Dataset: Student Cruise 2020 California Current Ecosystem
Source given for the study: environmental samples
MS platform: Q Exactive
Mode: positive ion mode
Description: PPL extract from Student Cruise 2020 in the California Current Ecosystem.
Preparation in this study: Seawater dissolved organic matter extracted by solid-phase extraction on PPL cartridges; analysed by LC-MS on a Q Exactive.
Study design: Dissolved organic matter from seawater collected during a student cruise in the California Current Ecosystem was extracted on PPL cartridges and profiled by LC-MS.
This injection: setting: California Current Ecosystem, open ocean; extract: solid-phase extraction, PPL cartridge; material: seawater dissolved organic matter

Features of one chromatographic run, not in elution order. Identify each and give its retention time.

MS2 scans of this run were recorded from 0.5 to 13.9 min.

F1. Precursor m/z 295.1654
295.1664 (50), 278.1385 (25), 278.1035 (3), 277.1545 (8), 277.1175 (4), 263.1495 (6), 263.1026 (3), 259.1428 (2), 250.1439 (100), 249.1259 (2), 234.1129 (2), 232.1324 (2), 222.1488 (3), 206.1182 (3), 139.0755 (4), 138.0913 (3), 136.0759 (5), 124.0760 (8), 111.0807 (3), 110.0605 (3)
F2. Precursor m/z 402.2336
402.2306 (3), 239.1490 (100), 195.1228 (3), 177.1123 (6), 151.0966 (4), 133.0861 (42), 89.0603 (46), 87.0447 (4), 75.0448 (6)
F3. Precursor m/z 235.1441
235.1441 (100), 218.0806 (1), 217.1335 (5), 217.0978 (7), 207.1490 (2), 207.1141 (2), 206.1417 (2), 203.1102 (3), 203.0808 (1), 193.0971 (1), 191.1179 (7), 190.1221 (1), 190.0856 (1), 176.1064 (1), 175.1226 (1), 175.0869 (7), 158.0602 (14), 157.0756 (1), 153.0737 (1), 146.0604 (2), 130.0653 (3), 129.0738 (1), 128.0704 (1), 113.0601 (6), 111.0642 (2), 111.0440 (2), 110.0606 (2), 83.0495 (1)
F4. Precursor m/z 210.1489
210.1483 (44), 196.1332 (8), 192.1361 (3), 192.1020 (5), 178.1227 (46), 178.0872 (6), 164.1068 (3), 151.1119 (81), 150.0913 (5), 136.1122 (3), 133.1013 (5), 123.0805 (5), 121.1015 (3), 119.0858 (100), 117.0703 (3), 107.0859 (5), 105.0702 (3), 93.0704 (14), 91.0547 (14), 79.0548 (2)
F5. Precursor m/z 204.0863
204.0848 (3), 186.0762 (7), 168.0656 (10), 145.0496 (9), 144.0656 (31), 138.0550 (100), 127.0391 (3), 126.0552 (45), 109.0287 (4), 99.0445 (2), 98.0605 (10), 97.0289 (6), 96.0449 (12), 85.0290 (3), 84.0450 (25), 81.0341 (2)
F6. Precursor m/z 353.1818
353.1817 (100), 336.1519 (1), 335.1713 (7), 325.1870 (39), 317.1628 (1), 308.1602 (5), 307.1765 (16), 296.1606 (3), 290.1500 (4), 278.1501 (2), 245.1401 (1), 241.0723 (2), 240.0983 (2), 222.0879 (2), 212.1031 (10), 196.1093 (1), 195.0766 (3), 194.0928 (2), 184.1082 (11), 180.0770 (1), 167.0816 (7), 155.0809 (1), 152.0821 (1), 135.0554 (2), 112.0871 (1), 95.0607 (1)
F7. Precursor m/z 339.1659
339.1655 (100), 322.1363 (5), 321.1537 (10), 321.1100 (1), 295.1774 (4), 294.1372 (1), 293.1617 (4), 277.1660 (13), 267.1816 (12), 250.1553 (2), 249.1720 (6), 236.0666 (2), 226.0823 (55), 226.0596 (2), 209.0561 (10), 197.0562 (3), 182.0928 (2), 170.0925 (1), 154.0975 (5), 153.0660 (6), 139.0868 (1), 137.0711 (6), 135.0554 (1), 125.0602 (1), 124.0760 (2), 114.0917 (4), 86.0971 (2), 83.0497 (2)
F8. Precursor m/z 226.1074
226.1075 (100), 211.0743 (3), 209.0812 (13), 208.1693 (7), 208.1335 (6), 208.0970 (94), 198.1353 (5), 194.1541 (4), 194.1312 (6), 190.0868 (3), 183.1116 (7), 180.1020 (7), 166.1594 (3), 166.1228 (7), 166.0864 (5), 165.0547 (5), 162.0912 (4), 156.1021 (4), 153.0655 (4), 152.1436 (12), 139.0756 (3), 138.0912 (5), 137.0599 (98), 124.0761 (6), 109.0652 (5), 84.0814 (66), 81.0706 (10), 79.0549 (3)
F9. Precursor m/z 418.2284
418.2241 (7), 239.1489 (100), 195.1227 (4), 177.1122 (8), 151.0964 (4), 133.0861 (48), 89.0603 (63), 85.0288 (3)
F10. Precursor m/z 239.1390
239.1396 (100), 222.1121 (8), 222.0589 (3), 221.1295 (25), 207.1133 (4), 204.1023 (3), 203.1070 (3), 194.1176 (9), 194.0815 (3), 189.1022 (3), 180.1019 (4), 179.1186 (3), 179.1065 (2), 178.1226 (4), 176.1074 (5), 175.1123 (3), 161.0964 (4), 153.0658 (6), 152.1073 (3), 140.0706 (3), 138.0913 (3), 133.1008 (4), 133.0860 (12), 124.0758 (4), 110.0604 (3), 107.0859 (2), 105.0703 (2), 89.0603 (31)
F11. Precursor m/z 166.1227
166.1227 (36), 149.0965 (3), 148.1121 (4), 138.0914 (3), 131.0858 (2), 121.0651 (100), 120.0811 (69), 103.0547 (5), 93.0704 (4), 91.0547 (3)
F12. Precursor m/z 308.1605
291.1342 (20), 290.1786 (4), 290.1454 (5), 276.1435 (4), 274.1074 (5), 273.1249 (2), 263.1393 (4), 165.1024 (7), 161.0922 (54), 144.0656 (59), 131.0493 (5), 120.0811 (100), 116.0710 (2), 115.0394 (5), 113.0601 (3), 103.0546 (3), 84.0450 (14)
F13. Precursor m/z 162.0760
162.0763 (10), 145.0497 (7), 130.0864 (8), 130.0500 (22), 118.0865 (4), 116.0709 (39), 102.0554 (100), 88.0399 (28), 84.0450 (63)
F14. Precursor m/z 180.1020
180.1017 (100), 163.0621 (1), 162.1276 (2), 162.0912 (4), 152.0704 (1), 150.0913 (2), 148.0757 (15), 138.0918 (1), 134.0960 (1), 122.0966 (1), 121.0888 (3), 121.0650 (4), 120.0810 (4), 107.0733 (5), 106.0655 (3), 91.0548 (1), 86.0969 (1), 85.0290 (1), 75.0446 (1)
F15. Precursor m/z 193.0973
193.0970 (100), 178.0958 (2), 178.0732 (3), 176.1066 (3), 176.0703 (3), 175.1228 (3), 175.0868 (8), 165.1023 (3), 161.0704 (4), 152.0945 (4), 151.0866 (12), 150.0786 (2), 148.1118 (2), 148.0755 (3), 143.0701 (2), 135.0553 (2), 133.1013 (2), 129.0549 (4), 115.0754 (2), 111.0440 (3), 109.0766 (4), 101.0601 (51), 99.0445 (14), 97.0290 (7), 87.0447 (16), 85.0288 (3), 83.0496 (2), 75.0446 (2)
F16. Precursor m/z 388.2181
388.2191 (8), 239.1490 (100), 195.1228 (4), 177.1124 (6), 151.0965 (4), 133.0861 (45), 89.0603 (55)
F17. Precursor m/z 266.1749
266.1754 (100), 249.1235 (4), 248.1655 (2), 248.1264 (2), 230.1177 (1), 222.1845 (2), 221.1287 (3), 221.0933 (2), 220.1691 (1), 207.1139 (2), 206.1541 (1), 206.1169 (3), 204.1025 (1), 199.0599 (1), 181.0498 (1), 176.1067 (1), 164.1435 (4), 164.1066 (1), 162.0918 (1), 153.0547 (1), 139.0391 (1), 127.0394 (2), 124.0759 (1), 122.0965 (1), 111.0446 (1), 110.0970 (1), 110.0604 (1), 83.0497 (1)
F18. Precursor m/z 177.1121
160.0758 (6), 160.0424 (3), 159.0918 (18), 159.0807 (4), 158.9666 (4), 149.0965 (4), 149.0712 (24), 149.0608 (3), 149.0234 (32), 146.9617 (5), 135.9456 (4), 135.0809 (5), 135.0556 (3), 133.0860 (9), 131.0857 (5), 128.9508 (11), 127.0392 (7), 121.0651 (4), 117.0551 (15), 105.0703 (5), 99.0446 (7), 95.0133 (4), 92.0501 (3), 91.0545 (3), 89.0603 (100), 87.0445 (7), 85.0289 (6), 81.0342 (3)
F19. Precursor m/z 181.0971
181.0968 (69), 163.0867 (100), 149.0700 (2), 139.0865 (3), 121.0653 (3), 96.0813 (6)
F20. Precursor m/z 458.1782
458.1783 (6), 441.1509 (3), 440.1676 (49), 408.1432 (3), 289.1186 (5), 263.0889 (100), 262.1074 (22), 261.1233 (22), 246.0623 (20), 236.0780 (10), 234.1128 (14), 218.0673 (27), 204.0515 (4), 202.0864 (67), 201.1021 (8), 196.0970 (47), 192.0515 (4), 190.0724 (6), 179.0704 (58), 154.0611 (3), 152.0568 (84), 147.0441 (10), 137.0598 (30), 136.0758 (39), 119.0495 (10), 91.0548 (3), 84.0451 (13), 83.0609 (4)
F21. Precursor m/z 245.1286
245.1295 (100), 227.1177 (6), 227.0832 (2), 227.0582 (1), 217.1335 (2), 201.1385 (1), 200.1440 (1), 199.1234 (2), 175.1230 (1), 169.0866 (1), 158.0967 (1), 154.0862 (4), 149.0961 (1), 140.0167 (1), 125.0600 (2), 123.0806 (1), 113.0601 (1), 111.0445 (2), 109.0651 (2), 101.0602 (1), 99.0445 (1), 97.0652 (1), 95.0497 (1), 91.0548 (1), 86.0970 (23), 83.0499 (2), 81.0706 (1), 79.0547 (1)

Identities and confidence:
F1 (295.1654): Composition C15H23N2O4+; not identified further. RT = 193 s.
Annotated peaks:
- 124.0760 C7H10NO+
- 136.0759 C8H10NO+
- 250.1439 C14H20NO3+ loss of CH3NO
- 278.1385 C15H20NO4+ loss of NH3
- 295.1664 precursor
F2 (402.2336): Likely formula C16H32O10 ([M+NH4]+, ion C16H36NO10+). RT = 183 s.
Annotated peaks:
- 75.0448 C3H7O2+
- 89.0603 C4H9O2+
- 177.1123 C8H17O4+
- 239.1490 C10H23O6+
- 402.2306 precursor
F3 (235.1441): Composition C13H19N2O2+; not identified further. RT = 154 s.
Annotated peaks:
- 83.0495 C5H7O+
- 110.0606 C6H8NO+
- 111.0440 C6H7O2+
- 113.0601 C6H9O2+
- 128.0704 C6H10NO2+
- 130.0653 C9H8N+
- 146.0604 C9H8NO+ loss of C4H11NO
- 157.0756 C10H9N2+ loss of C3H10O2
- 158.0602 C10H8NO+ loss of C3H11NO
- 175.0869 C10H11N2O+ loss of C3H8O
- 175.1226 C11H15N2+ loss of C2H4O2
- 191.1179 C11H15N2O+ loss of C2H4O
- 193.0971 C10H13N2O2+ loss of C3H6
- 206.1417 C12H18N2O+•
- 207.1141 C11H15N2O2+ loss of C2H4
- 207.1490 C12H19N2O+ loss of CO
- 217.1335 C13H17N2O+ loss of H2O
- 235.1441 precursor
F4 (210.1489): Composition C12H20NO2+; not identified further. RT = 177 s.
Annotated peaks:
- 91.0547 C7H7+
- 93.0704 C7H9+
- 107.0859 C8H11+
- 119.0858 C9H11+ loss of C3H9NO2
- 123.0805 C8H11O+ loss of C4H9NO
- 150.0913 C9H12NO+ loss of C3H8O
- 151.1119 C10H15O+ loss of C2H5NO
- 178.1227 C11H16NO+ loss of CH4O
- 196.1332 C11H18NO2+ loss of CH2
- 210.1483 precursor
F5 (204.0863): Level 2: N-acetylglucosamine | C8H15NO6 | [M+H-H2O]+ | CC(O)=NC1C(O)OC(CO)C(O)C1O The isomer N-Acetyl-D-Mannosamine (CC(=O)NC(C=O)C(O)C(O)C(O)CO) fits about as well. Belongs to Organooxygen compounds. RT = 51 s.
Annotated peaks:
- 81.0341 C5H5O+
- 84.0450 C4H6NO+
- 96.0449 C5H6NO+
- 97.0289 C5H5O2+
- 98.0605 C5H8NO+
- 99.0445 C5H7O2+
- 109.0287 C6H5O2+ loss of C2H9NO3
- 126.0552 C6H8NO2+ loss of C2H6O3
- 127.0391 C6H7O3+ loss of C2H7NO2
- 138.0550 C7H8NO2+ loss of CH6O3
- 144.0656 C6H10NO3+ loss of C2H4O2
- 168.0656 C8H10NO3+ loss of 2 H2O
- 186.0762 C8H12NO4+ loss of H2O
F6 (353.1818): Composition C16H25N4O5+; not identified further. RT = 150 s.
Annotated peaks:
- 135.0554 C7H7N2O+
- 167.0816 C8H11N2O2+
- 184.1082 C8H14N3O2+
- 194.0928 C9H12N3O2+
- 195.0766 C9H11N2O3+
- 212.1031 C9H14N3O3+
- 222.0879 C10H12N3O3+
- 240.0983 C10H14N3O4+
- 278.1501 C14H20N3O3+ loss of C2H5NO2
- 290.1500 C15H20N3O3+ loss of CH5NO2
- 296.1606 C14H22N3O4+ loss of C2H3NO
- 307.1765 C15H23N4O3+ loss of CH2O2
- 325.1870 C15H25N4O4+ loss of CO
- 335.1713 C16H23N4O4+ loss of H2O
- 353.1817 precursor
F7 (339.1659): Ion formula probably C15H23N4O5+. RT = 151 s.
Annotated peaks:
- 114.0917 C6H12NO+
- 137.0711 C7H9N2O+
- 153.0660 C7H9N2O2+
- 154.0975 C7H12N3O+
- 197.0562 C8H9N2O4+
- 209.0561 C9H9N2O4+
- 226.0823 C9H12N3O4+
- 249.1720 C13H21N4O+ loss of C2H2O4
- 250.1553 C13H20N3O2+ loss of C2H3NO3
- 267.1816 C13H23N4O2+ loss of C2O3
- 277.1660 C14H21N4O2+ loss of CH2O3
- 293.1617 C14H21N4O3+ loss of CH2O2
- 295.1774 C14H23N4O3+ loss of CO2
- 339.1655 precursor
F8 (226.1074): Likely formula C11H15NO4 ([M+H]+, ion C11H16NO4+). RT = 188 s.
Annotated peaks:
- 81.0706 C6H9+
- 84.0814 C5H10N+
- 109.0652 C7H9O+
- 124.0761 C7H10NO+
- 137.0599 C8H9O2+ loss of C3H7NO2
- 138.0912 C8H12NO+ loss of C3H4O3
- 156.1021 C8H14NO2+ loss of C3H2O2
- 162.0912 C10H12NO+ loss of CH2O2 + H2O
- 165.0547 C9H9O3+ loss of C2H7NO
- 166.0864 C9H12NO2+ loss of C2H4O2
- 180.1020 C10H14NO2+ loss of CH2O2
- 208.0970 C11H14NO3+ loss of H2O
- 209.0812 C11H13O4+ loss of NH3
- 226.1075 precursor
F9 (418.2284): Likely formula C16H32O11 ([M+NH4]+, ion C16H36NO11+). Likely class: Organooxygen compounds. RT = 140 s.
Annotated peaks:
- 89.0603 C4H9O2+
- 151.0964 C6H15O4+
- 177.1122 C8H17O4+
- 239.1489 C10H23O6+
Ranked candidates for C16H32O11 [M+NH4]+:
- OCCOCCOCCOCCOCCOC1OC(CO)C(O)C(O)C1O (in silico), p=0.20
- none of these, p=0.80
F10 (239.1390): Likely formula C12H18N2O3 ([M+H]+, ion C12H19N2O3+). RT = 173 s.
Annotated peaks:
- 105.0703 C8H9+
- 107.0859 C8H11+
- 110.0604 C6H8NO+
- 124.0758 C7H10NO+
- 138.0913 C8H12NO+
- 140.0706 C7H10NO2+ loss of C5H9NO
- 152.1073 C9H14NO+ loss of C3H5NO2
- 153.0658 C7H9N2O2+ loss of C5H10O
- 161.0964 C11H13O+ loss of CH6N2O2
- 176.1074 C11H14NO+ loss of CH5NO2
- 178.1226 C11H16NO+ loss of CH3NO2
- 179.1065 C11H15O2+ loss of CH4N2O
- 179.1186 C10H15N2O+ loss of C2H4O2
- 180.1019 C10H14NO2+ loss of C2H5NO
- 189.1022 C11H13N2O+ loss of CH6O2
- 194.0815 C10H12NO3+ loss of C2H7N
- 194.1176 C11H16NO2+ loss of CH3NO
- 204.1023 C12H14NO2+ loss of H2O + NH3
- 207.1133 C11H15N2O2+ loss of CH4O
- 221.1295 C12H17N2O2+ loss of H2O
- 239.1396 precursor
Ranked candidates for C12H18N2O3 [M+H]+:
- Secobarbital, C=CCC1(C(C)CCC)C(O)=NC(=O)N=C1O, p=0.45
- CC=C(C(C)=O)C(CC1CCNC1=O)NC=O, p=0.05
- none of these, p=0.50
F11 (166.1227): Composition C10H16NO+; not identified further. RT = 71 s.
Annotated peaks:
- 93.0704 C7H9+ loss of C3H7NO
- 103.0547 C8H7+ loss of C2H9NO
- 120.0811 C8H10N+ loss of C2H6O
- 121.0651 C8H9O+ loss of C2H7N
- 148.1121 C10H14N+ loss of H2O
- 166.1227 precursor
F12 (308.1605): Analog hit: Phe-Gln | NC(=O)CCC(NC(=O)C(N)Cc1ccccc1)C(=O)O | [M+H]+ | delta +14.0157 | +CH2. Formula C15H21N3O4, [M+H]+. The formula is firmer than the structure. RT = 182 s.
Annotated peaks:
- 84.0450 C4H6NO+
- 120.0811 C8H10N+
- 131.0493 C9H7O+
- 144.0656 C6H10NO3+
- 161.0922 C6H13N2O3+
- 165.1024 C9H13N2O+
- 263.1393 C14H19N2O3+ loss of CH3NO
- 273.1249 C15H17N2O3+ loss of H2O + NH3
- 291.1342 C15H19N2O4+ loss of NH3
F13 (162.0760): Likely formula C6H11NO4 ([M+H]+, ion C6H12NO4+). RT = 45 s.
Annotated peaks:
- 84.0450 C4H6NO+ loss of C2H6O3
- 88.0399 C3H6NO2+ loss of C3H6O2
- 102.0554 C4H8NO2+ loss of C2H4O2
- 116.0709 C5H10NO2+ loss of CH2O2
- 118.0865 C5H12NO2+ loss of CO2
- 130.0500 C5H8NO3+ loss of CH4O
- 145.0497 C6H9O4+ loss of NH3
- 162.0763 precursor
F14 (180.1020): Likely formula C10H13NO2 ([M+H]+, ion C10H14NO2+). RT = 37 s.
Annotated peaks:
- 75.0446 C3H7O2+
- 85.0290 C4H5O2+ loss of C6H9N
- 91.0548 C7H7+ loss of C3H7NO2
- 106.0655 C7H8N+ loss of C3H6O2
- 107.0733 C7H9N+•
- 120.0810 C8H10N+ loss of C2H4O2
- 121.0650 C8H9O+ loss of C2H5NO
- 121.0888 C8H11N+•
- 122.0966 C8H12N+ loss of C2H2O2
- 134.0960 C9H12N+ loss of CH2O2
- 138.0918 C8H12NO+ loss of C2H2O
- 148.0757 C9H10NO+ loss of CH4O
- 150.0913 C9H12NO+ loss of CH2O
- 152.0704 C8H10NO2+ loss of C2H4
- 162.0912 C10H12NO+ loss of H2O
- 180.1017 precursor
F15 (193.0973): Ion formula probably C10H13N2O2+. RT = 153 s.
Annotated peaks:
- 85.0288 C4H5O2+
- 87.0447 C4H7O2+
- 97.0290 C5H5O2+ loss of C5H8N2
- 99.0445 C5H7O2+ loss of C5H6N2
- 101.0601 C5H9O2+ loss of C5H4N2
- 109.0766 C6H9N2+ loss of C4H4O2
- 111.0440 C6H7O2+ loss of C4H6N2
- 115.0754 C6H11O2+ loss of C4H2N2
- 148.0755 C9H10NO+ loss of CH3NO
- 151.0866 C8H11N2O+ loss of C2H2O
- 165.1023 C9H13N2O+ loss of CO
- 175.0868 C10H11N2O+ loss of H2O
- 176.0703 C10H10NO2+ loss of NH3
- 193.0970 precursor
F16 (388.2181): Likely formula C15H30O10 ([M+NH4]+, ion C15H34NO10+). Likely class: Organooxygen compounds. RT = 165 s.
Annotated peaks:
- 89.0603 C4H9O2+
- 151.0965 C6H15O4+
- 177.1124 C8H17O4+
- 195.1228 C8H19O5+
- 239.1490 C10H23O6+
- 388.2191 precursor
Ranked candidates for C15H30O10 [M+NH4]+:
- OCCOCCOCCOCCOCCOC1OCC(O)C(O)C1O (in silico), p=0.16
- OCCOCCOCCOCCOCCOC1OC(CO)C(O)C1O (in silico), p=0.03
- none of these, p=0.81
F17 (266.1749): Composition C15H24NO3+; not identified further. RT = 132 s.
Annotated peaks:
- 83.0497 C5H7O+
- 110.0604 C6H8NO+
- 110.0970 C7H12N+
- 111.0446 C6H7O2+
- 122.0965 C8H12N+
- 124.0759 C7H10NO+
- 127.0394 C6H7O3+
- 139.0391 C7H7O3+
- 153.0547 C8H9O3+
- 162.0918 C10H12NO+
- 164.1066 C10H14NO+
- 164.1435 C11H18N+
- 176.1067 C11H14NO+ loss of C4H10O2
- 204.1025 C12H14NO2+ loss of C3H10O
- 206.1541 C13H20NO+ loss of C2H4O2
- 248.1655 C15H22NO2+ loss of H2O
- 266.1754 precursor
F18 (177.1121): Composition C8H17O4+; not identified further. RT = 146 s.
Annotated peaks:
- 85.0289 C4H5O2+ loss of C4H12O2
- 87.0445 C4H7O2+ loss of C4H10O2
- 89.0603 C4H9O2+ loss of C4H8O2
- 99.0446 C5H7O2+ loss of C3H10O2
- 105.0703 C8H9+ loss of H8O4
- 117.0551 C5H9O3+ loss of C3H8O
F19 (181.0971): Composition C9H13N2O2+; not identified further. RT = 67 s.
Annotated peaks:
- 96.0813 C6H10N+ loss of C3H3NO2
- 163.0867 C9H11N2O+ loss of H2O
- 181.0968 precursor
F20 (458.1782): Likely formula C20H23N7O6 ([M+H]+, ion C20H24N7O6+). Likely class: Carboxylic acids and derivatives. RT = 198 s.
Annotated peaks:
- 84.0451 C4H6NO+
- 119.0495 C8H7O+
- 136.0758 C8H10NO+
- 137.0598 C8H9O2+
- 147.0441 C9H7O2+
- 179.0704 C10H11O3+
- 196.0970 C10H14NO3+
- 201.1021 C12H13N2O+
- 202.0864 C12H12NO2+
- 234.1128 C13H16NO3+
- 236.0780 C9H10N5O3+
- 246.0623 C10H8N5O3+
- 262.1074 C14H16NO4+
- 263.0889 C10H11N6O3+
- 289.1186 C15H17N2O4+
- 440.1676 C20H22N7O5+ loss of H2O
- 458.1783 precursor
F21 (245.1286): Composition C14H17N2O2+; not identified further. RT = 192 s.
Annotated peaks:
- 79.0547 C6H7+
- 81.0706 C6H9+
- 83.0499 C5H7O+
- 86.0970 C5H12N+
- 91.0548 C7H7+
- 95.0497 C6H7O+
- 97.0652 C6H9O+
- 99.0445 C5H7O2+
- 101.0602 C5H9O2+
- 109.0651 C7H9O+
- 111.0445 C6H7O2+
- 113.0601 C6H9O2+
- 123.0806 C8H11O+
- 125.0600 C7H9O2+
- 149.0961 C10H13O+ loss of C4H4N2O
- 154.0862 C8H12NO2+ loss of C6H5N
- 158.0967 C11H12N+ loss of C3H5NO2
- 175.1230 C11H15N2+ loss of C3H2O2
- 199.1234 C13H15N2+ loss of CH2O2
- 201.1385 C13H17N2+ loss of CO2
- 217.1335 C13H17N2O+ loss of CO
- 227.1177 C14H15N2O+ loss of H2O
- 245.1295 precursor
